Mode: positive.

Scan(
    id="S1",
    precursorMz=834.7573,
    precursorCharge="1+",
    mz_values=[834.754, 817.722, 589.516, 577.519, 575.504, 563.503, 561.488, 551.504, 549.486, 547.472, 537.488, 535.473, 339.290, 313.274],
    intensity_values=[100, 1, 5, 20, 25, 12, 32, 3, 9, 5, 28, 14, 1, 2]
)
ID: Lipid: TG 49:2 (C52H96O6, [M+NH4]+). It comes off at 10.3 min.
Peak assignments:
313.274 = C19H37O3+
535.473 = C34H63O4+
537.488 = C34H65O4+
547.472 = C35H63O4+
549.486 = C35H65O4+
551.504 = C35H67O4+
561.488 = C36H65O4+
563.503 = C36H67O4+
575.504 = C37H67O4+
577.519 = C37H69O4+
589.516 = C38H69O4+
834.754 = C52H100NO6+ (precursor)

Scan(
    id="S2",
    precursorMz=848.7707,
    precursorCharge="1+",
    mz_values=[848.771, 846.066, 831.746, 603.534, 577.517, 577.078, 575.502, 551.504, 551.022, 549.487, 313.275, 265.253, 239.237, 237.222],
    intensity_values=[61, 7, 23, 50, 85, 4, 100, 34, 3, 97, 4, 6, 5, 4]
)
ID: triacylglycerol; TG 50:2; C53H98O6; [M+NH4]+. It comes off at 10.3 min.
Peak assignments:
239.237 = C16H31O+
265.253 = C18H33O+
313.275 = C19H37O3+
549.487 = C35H65O4+
551.504 = C35H67O4+
575.502 = C37H67O4+
577.517 = C37H69O4+
603.534 = C39H71O4+
831.746 = C53H99O6+ (NH3 lost)
848.771 = C53H102NO6+ (precursor)

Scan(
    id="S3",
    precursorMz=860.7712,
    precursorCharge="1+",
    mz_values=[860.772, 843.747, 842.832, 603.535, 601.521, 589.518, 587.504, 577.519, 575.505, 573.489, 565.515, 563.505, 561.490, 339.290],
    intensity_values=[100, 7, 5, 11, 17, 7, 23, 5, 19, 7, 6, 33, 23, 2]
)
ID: Lipid: TG 51:3 (C54H98O6, [M+NH4]+). Only the total of carbons and double bonds is known. It comes off at 10.3 min.
Peak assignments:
339.290 = C21H39O3+
561.490 = C36H65O4+
563.505 = C36H67O4+
573.489 = C37H65O4+
575.505 = C37H67O4+
577.519 = C37H69O4+
587.504 = C38H67O4+
589.518 = C38H69O4+
601.521 = C39H69O4+
603.535 = C39H71O4+
843.747 = C54H99O6+ (NH3 lost)
860.772 = C54H102NO6+ (precursor)

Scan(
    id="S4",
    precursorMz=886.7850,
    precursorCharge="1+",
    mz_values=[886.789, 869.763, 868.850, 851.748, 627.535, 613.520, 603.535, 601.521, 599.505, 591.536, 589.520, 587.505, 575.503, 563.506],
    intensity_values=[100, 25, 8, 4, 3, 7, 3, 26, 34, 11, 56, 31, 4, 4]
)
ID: Lipid: TG 53:4 (C56H100O6, [M+NH4]+). It comes off at 10.3 min.
Peak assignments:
563.506 = C36H67O4+
575.503 = C37H67O4+
587.505 = C38H67O4+
589.520 = C38H69O4+
591.536 = C38H71O4+
599.505 = C39H67O4+
601.521 = C39H69O4+
603.535 = C39H71O4+
613.520 = C40H69O4+
627.535 = C41H71O4+
851.748 = C56H99O5+ (H2O + NH3 lost)
869.763 = C56H101O6+ (NH3 lost)
886.789 = C56H104NO6+ (precursor)

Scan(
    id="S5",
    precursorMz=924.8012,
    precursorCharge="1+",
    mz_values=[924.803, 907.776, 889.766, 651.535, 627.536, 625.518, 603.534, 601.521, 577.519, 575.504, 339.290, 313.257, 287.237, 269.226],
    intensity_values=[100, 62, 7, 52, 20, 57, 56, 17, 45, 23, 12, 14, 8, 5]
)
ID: Level 3: TG 56:6 | C59H102O6 | [M+NH4]+. It comes off at 10.3 min.
Peak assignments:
269.226 = C20H29+
287.237 = C20H31O+
339.290 = C21H39O3+
575.504 = C37H67O4+
577.519 = C37H69O4+
601.521 = C39H69O4+
603.534 = C39H71O4+
625.518 = C41H69O4+
627.536 = C41H71O4+
651.535 = C43H71O4+
889.766 = C59H101O5+ (H2O + NH3 lost)
907.776 = C59H103O6+ (NH3 lost)
924.803 = C59H106NO6+ (precursor)

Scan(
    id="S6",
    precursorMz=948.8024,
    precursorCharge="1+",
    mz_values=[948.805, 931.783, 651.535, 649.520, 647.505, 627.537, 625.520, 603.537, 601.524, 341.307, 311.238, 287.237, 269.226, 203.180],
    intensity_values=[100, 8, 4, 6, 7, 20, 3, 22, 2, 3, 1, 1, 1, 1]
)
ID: Lipid: TG 58:8 (C61H102O6, [M+NH4]+). It comes off at 10.3 min.
Peak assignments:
203.180 = C15H23+
269.226 = C20H29+
287.237 = C20H31O+
311.238 = C22H31O+
341.307 = C21H41O3+
601.524 = C42H67NO+•
603.537 = C39H71O4+
625.520 = C41H69O4+
627.537 = C41H71O4+
647.505 = C43H67O4+
649.520 = C43H69O4+
651.535 = C43H71O4+
948.805 = C61H106NO6+ (precursor)

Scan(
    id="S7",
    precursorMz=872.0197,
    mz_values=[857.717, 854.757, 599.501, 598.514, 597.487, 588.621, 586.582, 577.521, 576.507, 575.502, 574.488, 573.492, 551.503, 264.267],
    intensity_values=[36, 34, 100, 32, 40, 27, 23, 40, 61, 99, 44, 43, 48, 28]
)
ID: No annotation. It comes off at 10.4 min.

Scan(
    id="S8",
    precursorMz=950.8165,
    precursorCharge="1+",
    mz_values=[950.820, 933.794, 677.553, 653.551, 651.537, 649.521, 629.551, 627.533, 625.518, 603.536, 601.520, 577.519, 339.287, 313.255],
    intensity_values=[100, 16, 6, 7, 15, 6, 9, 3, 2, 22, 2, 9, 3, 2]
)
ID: [M+NH4]+ of TG 58:7, C61H104O6 (rule-based lipid annotation). It comes off at 10.4 min.
Peak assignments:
339.287 = C21H39O3+
577.519 = C37H69O4+
601.520 = C39H69O4+
603.536 = C39H71O4+
625.518 = C41H69O4+
627.533 = C41H71O4+
629.551 = C41H73O4+
649.521 = C43H69O4+
651.537 = C43H71O4+
653.551 = C43H73O4+
677.553 = C45H73O4+
933.794 = C61H105O6+ (NH3 lost)
950.820 = C61H108NO6+ (precursor)

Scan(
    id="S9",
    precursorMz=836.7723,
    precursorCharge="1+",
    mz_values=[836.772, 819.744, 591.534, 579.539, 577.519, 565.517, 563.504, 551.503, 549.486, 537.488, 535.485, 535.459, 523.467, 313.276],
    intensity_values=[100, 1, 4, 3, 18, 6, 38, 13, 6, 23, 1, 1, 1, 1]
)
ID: [M+NH4]+ of TG 49:1, C52H98O6 (rule-based lipid annotation). Sum composition; the individual chains are not resolved. It comes off at 10.5 min.
Peak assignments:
537.488 = C34H65O4+
549.486 = C35H65O4+
551.503 = C35H67O4+
563.504 = C36H67O4+
565.517 = C36H69O4+
577.519 = C37H69O4+
591.534 = C38H71O4+
836.772 = C52H102NO6+ (precursor)

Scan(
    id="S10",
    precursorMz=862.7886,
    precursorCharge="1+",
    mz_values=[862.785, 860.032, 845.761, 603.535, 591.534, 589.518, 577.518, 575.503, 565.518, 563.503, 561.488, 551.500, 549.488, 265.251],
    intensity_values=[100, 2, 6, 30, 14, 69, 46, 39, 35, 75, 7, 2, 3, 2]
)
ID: Lipid: TG 51:2 (C54H100O6, [M+NH4]+). Sum composition; the individual chains are not resolved. It comes off at 10.5 min.
Peak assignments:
561.488 = C36H65O4+
563.503 = C36H67O4+
565.518 = C36H69O4+
575.503 = C37H67O4+
577.518 = C37H69O4+
589.518 = C38H69O4+
591.534 = C38H71O4+
603.535 = C39H71O4+
845.761 = C54H101O6+ (NH3 lost)
862.785 = C54H104NO6+ (precursor)

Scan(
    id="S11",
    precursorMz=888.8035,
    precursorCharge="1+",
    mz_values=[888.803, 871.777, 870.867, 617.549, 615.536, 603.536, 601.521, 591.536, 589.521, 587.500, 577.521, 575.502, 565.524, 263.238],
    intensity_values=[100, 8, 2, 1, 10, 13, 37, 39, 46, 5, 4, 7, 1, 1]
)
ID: Level 3: TG 53:3 | C56H102O6 | [M+NH4]+. It comes off at 10.5 min.
Peak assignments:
575.502 = C37H67O4+
577.521 = C37H69O4+
587.500 = C38H67O4+
589.521 = C38H69O4+
591.536 = C38H71O4+
601.521 = C39H69O4+
603.536 = C39H71O4+
615.536 = C40H71O4+
871.777 = C56H103O6+ (NH3 lost)
888.803 = C56H106NO6+ (precursor)

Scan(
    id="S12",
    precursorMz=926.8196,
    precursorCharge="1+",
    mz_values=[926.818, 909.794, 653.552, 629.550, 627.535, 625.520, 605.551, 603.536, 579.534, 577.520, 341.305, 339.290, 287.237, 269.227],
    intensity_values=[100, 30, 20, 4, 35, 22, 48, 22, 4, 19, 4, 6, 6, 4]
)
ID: Lipid: TG 56:5 (C59H104O6, [M+NH4]+). It comes off at 10.5 min.
Peak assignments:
269.227 = C20H29+
287.237 = C20H31O+
339.290 = C21H39O3+
341.305 = C21H41O3+
577.520 = C37H69O4+
579.534 = C37H71O4+
603.536 = C39H71O4+
605.551 = C39H73O4+
625.520 = C41H69O4+
627.535 = C41H71O4+
629.550 = C41H73O4+
653.552 = C43H73O4+
909.794 = C59H105O6+ (NH3 lost)
926.818 = C59H108NO6+ (precursor)

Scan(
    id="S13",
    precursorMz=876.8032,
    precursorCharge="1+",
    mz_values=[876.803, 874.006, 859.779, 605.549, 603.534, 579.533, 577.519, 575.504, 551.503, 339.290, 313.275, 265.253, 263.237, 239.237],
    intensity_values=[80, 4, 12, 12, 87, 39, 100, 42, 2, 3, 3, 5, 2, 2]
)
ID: [M+NH4]+ of TG 52:2, C55H102O6 (rule-based lipid annotation). It comes off at 10.6 min.
Peak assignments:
265.253 = C18H33O+
575.504 = C37H67O4+
577.519 = C37H69O4+
579.533 = C37H71O4+
603.534 = C39H71O4+
605.549 = C39H73O4+
859.779 = C55H103O6+ (NH3 lost)
876.803 = C55H106NO6+ (precursor)

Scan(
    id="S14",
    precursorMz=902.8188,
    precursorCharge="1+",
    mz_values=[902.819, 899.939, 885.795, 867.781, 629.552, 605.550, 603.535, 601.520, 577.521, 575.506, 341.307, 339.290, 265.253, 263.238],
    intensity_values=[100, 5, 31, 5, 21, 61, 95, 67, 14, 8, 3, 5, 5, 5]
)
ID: Lipid: TG 54:3 (C57H104O6, [M+NH4]+). It comes off at 10.6 min.
Peak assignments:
263.238 = C18H31O+
265.253 = C18H33O+
339.290 = C21H39O3+
575.506 = C37H67O4+
577.521 = C37H69O4+
601.520 = C39H69O4+
603.535 = C39H71O4+
605.550 = C39H73O4+
629.552 = C41H73O4+
867.781 = C57H103O5+ (H2O + NH3 lost)
885.795 = C57H105O6+ (NH3 lost)
902.819 = C57H108NO6+ (precursor)

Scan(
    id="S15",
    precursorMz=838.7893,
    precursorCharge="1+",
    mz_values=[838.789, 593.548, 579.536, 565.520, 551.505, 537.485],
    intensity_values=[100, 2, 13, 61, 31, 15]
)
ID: triacylglycerol; TG 49:0; C52H100O6; [M+NH4]+. Sum composition; the individual chains are not resolved. It comes off at 10.6 min.
Peak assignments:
537.485 = C34H65O4+
551.505 = C35H67O4+
565.520 = C36H69O4+
579.536 = C37H71O4+
838.789 = C52H104NO6+ (precursor)

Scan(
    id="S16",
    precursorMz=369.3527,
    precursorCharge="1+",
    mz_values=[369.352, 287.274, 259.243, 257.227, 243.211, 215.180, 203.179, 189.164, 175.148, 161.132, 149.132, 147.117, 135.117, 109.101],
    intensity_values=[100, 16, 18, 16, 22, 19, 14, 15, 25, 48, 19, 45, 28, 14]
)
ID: Composition C27H45+; not identified further. Class: Steroids and steroid derivatives. It comes off at 10.7 min.
Peak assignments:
109.101 = C8H13+
135.117 = C10H15+
147.117 = C11H15+
149.132 = C11H17+
161.132 = C12H17+
175.148 = C13H19+
189.164 = C14H21+
203.179 = C15H23+
215.180 = C16H23+
243.211 = C18H27+
257.227 = C19H29+
259.243 = C19H31+
287.274 = C21H35+ (C6H10 lost)
369.352 = C27H45+ (precursor)

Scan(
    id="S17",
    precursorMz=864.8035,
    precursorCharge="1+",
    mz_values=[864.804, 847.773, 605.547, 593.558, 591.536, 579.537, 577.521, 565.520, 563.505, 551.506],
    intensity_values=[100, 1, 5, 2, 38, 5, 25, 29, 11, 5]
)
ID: triacylglycerol; TG 51:1; C54H102O6; [M+NH4]+. It comes off at 10.7 min.
Peak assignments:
551.506 = C35H67O4+
563.505 = C36H67O4+
565.520 = C36H69O4+
577.521 = C37H69O4+
579.537 = C37H71O4+
591.536 = C38H71O4+
605.547 = C39H73O4+
864.804 = C54H106NO6+ (precursor)

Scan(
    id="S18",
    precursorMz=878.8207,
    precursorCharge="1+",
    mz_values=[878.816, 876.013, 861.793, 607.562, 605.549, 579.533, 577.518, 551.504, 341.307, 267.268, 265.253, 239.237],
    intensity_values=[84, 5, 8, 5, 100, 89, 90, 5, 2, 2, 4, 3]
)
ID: triacylglycerol; TG 52:1; C55H104O6; [M+NH4]+. It comes off at 10.8 min.
Peak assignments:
265.253 = C18H33O+
551.504 = C35H67O4+
577.518 = C37H69O4+
579.533 = C37H71O4+
605.549 = C39H73O4+
861.793 = C55H105O6+ (NH3 lost)
878.816 = C55H108NO6+ (precursor)

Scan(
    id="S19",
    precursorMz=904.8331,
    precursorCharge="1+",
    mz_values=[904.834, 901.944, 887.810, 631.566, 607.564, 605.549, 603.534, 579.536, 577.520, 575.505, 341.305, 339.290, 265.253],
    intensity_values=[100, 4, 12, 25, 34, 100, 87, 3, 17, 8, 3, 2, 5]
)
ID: triacylglycerol; TG 54:2; C57H106O6; [M+NH4]+. It comes off at 10.8 min.
Peak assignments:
265.253 = C18H33O+
575.505 = C37H67O4+
577.520 = C37H69O4+
603.534 = C39H71O4+
605.549 = C39H73O4+
607.564 = C39H75O4+
631.566 = C41H75O4+
887.810 = C57H107O6+ (NH3 lost)
904.834 = C57H110NO6+ (precursor)

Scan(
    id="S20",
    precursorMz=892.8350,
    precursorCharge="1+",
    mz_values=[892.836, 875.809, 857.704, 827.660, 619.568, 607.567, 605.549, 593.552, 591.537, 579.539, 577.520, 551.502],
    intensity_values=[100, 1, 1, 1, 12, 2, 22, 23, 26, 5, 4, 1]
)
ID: [M+NH4]+ of TG 53:1, C56H106O6 (rule-based lipid annotation). It comes off at 10.9 min.
Peak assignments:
551.502 = C35H67O4+
577.520 = C37H69O4+
579.539 = C37H71O4+
591.537 = C38H71O4+
593.552 = C38H73O4+
605.549 = C39H73O4+
607.567 = C39H75O4+
619.568 = C40H75O4+
892.836 = C56H110NO6+ (precursor)

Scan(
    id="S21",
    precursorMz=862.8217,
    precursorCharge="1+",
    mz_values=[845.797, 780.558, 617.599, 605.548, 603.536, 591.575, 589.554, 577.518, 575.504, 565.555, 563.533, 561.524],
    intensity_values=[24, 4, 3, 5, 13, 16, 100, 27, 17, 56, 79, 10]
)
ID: Best ion formula, uncertain: C55H108NO5+. It comes off at 11.0 min.
Peak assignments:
561.524 = C37H69O3+
565.555 = C37H73O3+
577.518 = C37H69O4+
589.554 = C39H73O3+
591.575 = C39H75O3+
605.548 = C39H73O4+
845.797 = C55H105O5+ (NH3 lost)

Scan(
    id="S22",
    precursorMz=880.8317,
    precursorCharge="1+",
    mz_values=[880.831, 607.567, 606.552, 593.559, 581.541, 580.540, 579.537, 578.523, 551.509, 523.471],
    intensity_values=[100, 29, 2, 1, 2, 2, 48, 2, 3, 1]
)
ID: Lipid: TG 52:0 (C55H106O6, [M+NH4]+). Only the total of carbons and double bonds is known. It comes off at 11.0 min.
Peak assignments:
579.537 = C37H71O4+
607.567 = C39H75O4+
880.831 = C55H110NO6+ (precursor)

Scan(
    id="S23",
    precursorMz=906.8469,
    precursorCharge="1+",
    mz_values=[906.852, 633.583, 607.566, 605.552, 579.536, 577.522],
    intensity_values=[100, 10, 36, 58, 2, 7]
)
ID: [M+NH4]+ of TG 54:1, C57H108O6 (rule-based lipid annotation). It comes off at 11.0 min.
Peak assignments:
577.522 = C37H69O4+
605.552 = C39H73O4+
607.566 = C39H75O4+
633.583 = C41H77O4+
906.852 = C57H112NO6+ (precursor)

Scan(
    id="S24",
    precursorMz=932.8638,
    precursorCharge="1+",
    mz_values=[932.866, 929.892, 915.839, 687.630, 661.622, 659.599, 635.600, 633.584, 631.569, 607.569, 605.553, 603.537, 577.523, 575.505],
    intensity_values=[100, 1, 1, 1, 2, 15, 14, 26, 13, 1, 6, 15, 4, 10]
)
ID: [M+NH4]+ of TG 56:2, C59H110O6 (rule-based lipid annotation). It comes off at 11.0 min.
Peak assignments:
575.505 = C37H67O4+
603.537 = C39H71O4+
605.553 = C39H73O4+
607.569 = C39H75O4+
631.569 = C41H75O4+
633.584 = C41H77O4+
635.600 = C41H79O4+
659.599 = C43H79O4+
915.839 = C59H111O6+ (NH3 lost)
932.866 = C59H114NO6+ (precursor)

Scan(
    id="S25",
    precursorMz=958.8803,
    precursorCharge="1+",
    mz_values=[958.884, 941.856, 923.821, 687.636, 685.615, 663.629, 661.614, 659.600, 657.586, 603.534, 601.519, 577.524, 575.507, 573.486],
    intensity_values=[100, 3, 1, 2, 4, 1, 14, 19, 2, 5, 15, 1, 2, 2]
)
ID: [M+NH4]+ of TG 58:3, C61H112O6 (rule-based lipid annotation). It comes off at 11.1 min.
Peak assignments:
573.486 = C37H65O4+
575.507 = C37H67O4+
601.519 = C39H69O4+
603.534 = C39H71O4+
657.586 = C43H77O4+
659.600 = C43H79O4+
661.614 = C43H81O4+
663.629 = C43H83O4+
685.615 = C45H81O4+
941.856 = C61H113O6+ (NH3 lost)
958.884 = C61H116NO6+ (precursor)

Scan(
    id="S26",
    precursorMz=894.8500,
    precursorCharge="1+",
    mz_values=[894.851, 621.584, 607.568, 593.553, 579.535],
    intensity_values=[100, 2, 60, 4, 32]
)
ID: Level 3: TG 53:0 | C56H108O6 | [M+NH4]+. It comes off at 11.1 min.
Peak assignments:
579.535 = C37H71O4+
593.553 = C38H73O4+
607.568 = C39H75O4+
621.584 = C40H77O4+
894.851 = C56H112NO6+ (precursor)

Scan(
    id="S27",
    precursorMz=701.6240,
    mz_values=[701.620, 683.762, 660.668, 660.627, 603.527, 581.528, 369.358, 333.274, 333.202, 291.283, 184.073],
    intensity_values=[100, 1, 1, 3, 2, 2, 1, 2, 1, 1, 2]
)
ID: No confident match or formula. It comes off at 11.2 min.

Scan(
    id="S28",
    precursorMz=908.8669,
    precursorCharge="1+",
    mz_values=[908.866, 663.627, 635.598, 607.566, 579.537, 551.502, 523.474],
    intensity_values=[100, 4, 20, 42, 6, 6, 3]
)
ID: [M+NH4]+ of TG 54:0, C57H110O6 (rule-based lipid annotation). It comes off at 11.2 min.
Peak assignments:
523.474 = C33H63O4+
551.502 = C35H67O4+
579.537 = C37H71O4+
607.566 = C39H75O4+
635.598 = C41H79O4+
663.627 = C43H83O4+
908.866 = C57H114NO6+ (precursor)

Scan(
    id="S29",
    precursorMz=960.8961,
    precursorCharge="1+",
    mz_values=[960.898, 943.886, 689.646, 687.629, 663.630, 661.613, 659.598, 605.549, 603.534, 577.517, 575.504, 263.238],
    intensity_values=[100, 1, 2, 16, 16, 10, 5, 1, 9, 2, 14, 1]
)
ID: Level 3: TG 58:2 | C61H114O6 | [M+NH4]+. It comes off at 11.3 min.
Peak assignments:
575.504 = C37H67O4+
577.517 = C37H69O4+
603.534 = C39H71O4+
605.549 = C39H73O4+
659.598 = C43H79O4+
661.613 = C43H81O4+
663.630 = C43H83O4+
687.629 = C45H83O4+
689.646 = C45H85O4+
960.898 = C61H118NO6+ (precursor)

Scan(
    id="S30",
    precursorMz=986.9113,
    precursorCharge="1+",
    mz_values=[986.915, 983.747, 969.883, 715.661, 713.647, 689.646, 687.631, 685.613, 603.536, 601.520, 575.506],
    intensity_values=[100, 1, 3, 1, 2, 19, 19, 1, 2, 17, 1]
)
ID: [M+NH4]+ of TG 60:3, C63H116O6 (rule-based lipid annotation). It comes off at 11.3 min.
Peak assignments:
575.506 = C37H67O4+
601.520 = C39H69O4+
603.536 = C39H71O4+
685.613 = C45H81O4+
687.631 = C45H83O4+
689.646 = C45H85O4+
713.647 = C47H85O4+
969.883 = C63H117O6+ (NH3 lost)
986.915 = C63H120NO6+ (precursor)

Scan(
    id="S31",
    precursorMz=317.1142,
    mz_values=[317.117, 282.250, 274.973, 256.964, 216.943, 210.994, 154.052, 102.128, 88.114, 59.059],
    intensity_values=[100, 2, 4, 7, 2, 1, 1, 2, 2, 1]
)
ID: Unassigned. It comes off at 11.4 min.

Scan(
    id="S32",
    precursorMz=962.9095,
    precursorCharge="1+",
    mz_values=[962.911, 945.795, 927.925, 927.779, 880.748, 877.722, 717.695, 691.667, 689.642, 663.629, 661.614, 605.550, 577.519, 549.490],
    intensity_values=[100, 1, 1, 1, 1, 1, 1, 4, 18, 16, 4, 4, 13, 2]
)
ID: [M+NH4]+ of TG 58:1, C61H116O6 (rule-based lipid annotation). It comes off at 11.5 min.
Peak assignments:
549.490 = C35H65O4+
577.519 = C37H69O4+
605.550 = C39H73O4+
661.614 = C43H81O4+
663.629 = C43H83O4+
689.642 = C45H85O4+
962.911 = C61H120NO6+ (precursor)

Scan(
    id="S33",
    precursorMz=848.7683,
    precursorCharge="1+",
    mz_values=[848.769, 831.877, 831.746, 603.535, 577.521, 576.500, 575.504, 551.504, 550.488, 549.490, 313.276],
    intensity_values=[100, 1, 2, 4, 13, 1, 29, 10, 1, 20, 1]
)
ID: Level 3: TG 50:2 | C53H98O6 | [M+NH4]+. Sum composition; the individual chains are not resolved. It comes off at 12.2 min.
Peak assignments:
549.490 = C35H65O4+
551.504 = C35H67O4+
575.504 = C37H67O4+
577.521 = C37H69O4+
603.535 = C39H71O4+
831.746 = C53H99O6+ (NH3 lost)
848.769 = C53H102NO6+ (precursor)

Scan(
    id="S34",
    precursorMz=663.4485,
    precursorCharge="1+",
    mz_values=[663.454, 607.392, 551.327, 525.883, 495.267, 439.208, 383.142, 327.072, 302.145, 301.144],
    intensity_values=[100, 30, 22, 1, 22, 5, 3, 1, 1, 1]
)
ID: Tris(2,4-di-tert-butylphenyl)phosphate, CC(C)(C)c1ccc(OP(=O)(Oc2ccc(C(C)(C)C)cc2C(C)(C)C)Oc2ccc(C(C)(C)C)cc2C(C)(C)C)c(C(C)(C)C)c1 or a close isomer (C42H63O4P, [M+H]+). Class: Organic phosphoric acids and derivatives. It comes off at 12.4 min.
Candidates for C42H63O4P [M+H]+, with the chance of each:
Tris(2,4-di-tert-butylphenyl)phosphate, CC(C)(C)c1ccc(OP(=O)(Oc2ccc(C(C)(C)C)cc2C(C)(C)C)Oc2ccc(C(C)(C)C)cc2C(C)(C)C)c(C(C)(C)C)c1 (0.47)
not listed (0.53)
Peak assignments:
383.142 = C22H24O4P+
495.267 = C30H40O4P+
551.327 = C34H48O4P+
607.392 = C38H56O4P+ (C4H8 lost)
663.454 = C42H64O4P+ (precursor)

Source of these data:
Run details: run type: pooled QC; method: reversed-phase LC-MS positive mode QTOF
Dataset: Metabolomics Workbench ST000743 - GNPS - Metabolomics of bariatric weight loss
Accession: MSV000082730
